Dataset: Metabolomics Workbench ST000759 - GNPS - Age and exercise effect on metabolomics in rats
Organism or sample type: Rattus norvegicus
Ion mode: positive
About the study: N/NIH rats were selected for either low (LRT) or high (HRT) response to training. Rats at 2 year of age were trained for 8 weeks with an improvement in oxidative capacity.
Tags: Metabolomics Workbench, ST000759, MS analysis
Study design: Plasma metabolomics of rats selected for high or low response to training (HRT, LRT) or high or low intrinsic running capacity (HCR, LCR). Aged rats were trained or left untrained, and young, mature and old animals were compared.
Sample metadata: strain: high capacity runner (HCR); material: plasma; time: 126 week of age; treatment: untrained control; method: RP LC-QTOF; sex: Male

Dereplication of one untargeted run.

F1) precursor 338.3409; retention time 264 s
55.0574 2
57.0727 2
69.0717 4
71.0881 2
81.0715 2
83.0870 4
95.0865 3 C7H11+
97.1017 4 C7H13+
109.1017 2 C8H13+
111.1179 2 C8H15+
114.0917 2 C6H12NO+
121.1014 3 C9H13+
123.1171 2 C9H15+
125.0957 2 C8H13O+
135.1169 5 C10H15+
139.1132 2
149.1325 4 C11H17+
156.1373 1
163.1484 3 C12H19+
177.1644 2 C13H21+
191.1808 1
240.2330 2 C15H30NO+ loss of C7H14
254.2490 2 C16H32NO+ loss of C6H12
268.2629 2 C17H34NO+ loss of C5H10
282.2779 2
303.3053 17 C22H39+ loss of H2O + NH3
321.3162 26 C22H41O+ loss of NH3
338.3424 100 C22H44NO+ (precursor)
Call: The ion is C22H44NO+. Class: Fatty Acyls. Estimated probability 1.00.

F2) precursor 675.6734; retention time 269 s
303.3053 8 C22H39+
321.3161 16 C22H41O+
338.3419 100 C22H44NO+
675.6749 22 C44H87N2O2+ (precursor)
Call: The ion is C44H87N2O2+. Class: Fatty Acyls. Estimated probability 0.98.

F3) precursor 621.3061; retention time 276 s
215.1430 3 C15H19O+
223.0522 8 C11H12O3P+
271.2061 6 C19H27O+
279.1147 8 C15H20O3P+
335.1770 9
397.0596 3 C17H19O7P2+
433.1536 3 C19H31O7P2+
453.1216 14 C21H27O7P2+
509.1843 43 C25H35O7P2+
565.2466 28 C29H43O7P2+ loss of C4H8
621.3079 100 C33H51O7P2+ (precursor)
Call: C33H51O7P2+; most likely C33H50O7P2 as [M+H]+. No structure assigned. Class: Benzene and substituted derivatives. Estimated probability 0.95.
Chance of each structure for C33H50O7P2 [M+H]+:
0.30 CC(C)(C)c1ccc(OP2OCC3(CO2)COP(=O)(Oc2ccc(C(C)(C)C)cc2C(C)(C)C)OC3)c(C(C)(C)C)c1
0.04 CC(C)(C)c1ccc(OP2(=O)OCC3(CO2)COP(=O)(c2ccc(C(C)(C)C)cc2C(C)(C)C)OC3)c(C(C)(C)C)c1 (in silico)
0.66 other

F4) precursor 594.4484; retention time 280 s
104.1082 2
184.0728 11 C5H15NO4P+
258.1078 1
315.3034 1
397.3823 16 C29H49+
411.3799 1
576.4354 7
594.4464 100 C31H65NO7P+ (precursor)
Call: Level 3: LPC 23:0 | C31H64NO7P | [M+H]+.

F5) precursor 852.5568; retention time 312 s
184.0722 10
575.5036 75 C37H67O4+
834.6015 4
835.5318 11 C43H80O13P+ loss of NH3
852.5482 100
Call: [M+NH4]+ of PI 34:2, C43H79O13P (rule-based lipid annotation).

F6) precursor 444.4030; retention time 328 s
97.1032 3
121.1010 5 C9H13+
139.1128 12 C9H15O+
185.1174 82 C10H17O3+
203.1292 7 C10H19O4+
297.2371 13
315.1843 4
315.2525 20 C18H35O4+
427.2997 8
427.3796 100 C26H51O4+ loss of NH3
427.4229 4
444.4049 19 C26H54NO4+ (precursor)
Call: The ion is C26H54NO4+. Class: Fatty Acyls. Estimated probability 1.00.

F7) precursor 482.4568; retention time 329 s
252.2682 11 C17H34N+
264.2687 78 C18H34N+
282.2793 11 C18H36NO+
283.1758 7
297.1552 4
431.3786 6
434.4373 4
446.4373 9 C30H56NO+ loss of 2 H2O
464.4441 100
465.3744 5
465.4366 4
482.4580 20 C30H60NO3+ (precursor)
Call: Head-group and chain ions give ceramide: Cer 18:1;O2/12:0, C30H59NO3, [M+H]+.

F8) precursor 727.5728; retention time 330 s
184.0727 31 C5H15NO4P+
544.4409 1
668.4286 2
709.5493 1
727.5726 100 C41H80N2O6P+ (precursor)
Call: Lipid: SM 36:3;O2 (C41H79N2O6P, [M+H]+).

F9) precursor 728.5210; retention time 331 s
184.0724 31 C9H12O4+•
185.0720 2
726.2262 1
728.5109 100
Call: Lipid: PC 32:3 (C40H74NO8P, [M+H]+).

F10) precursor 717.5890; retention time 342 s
184.0730 46 C5H15NO4P+
699.5779 11 C40H80N2O5P+ loss of H2O
717.5871 100 C40H82N2O6P+ (precursor)
Call: [M+H]+ of SM 35:1;O2, C40H81N2O6P. Estimated probability 0.98.

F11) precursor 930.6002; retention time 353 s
653.5474 100 C36H78O7P+
913.5785 17 C49H86O13P+ loss of NH3
930.5991 41 C49H89NO13P+ (precursor)
Call: Fragments are those of a phosphatidylinositol. Mass fits PI 40:5, C49H85O13P, as [M+NH4]+.

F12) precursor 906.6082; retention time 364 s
341.3051 3
629.5475 100
806.5666 10
807.5734 19 C43H84O11P+ loss of C4H5NO2
862.5270 4
889.5726 13
Call: phosphatidylinositol; PI 38:3; C47H85O13P; [M+NH4]+.
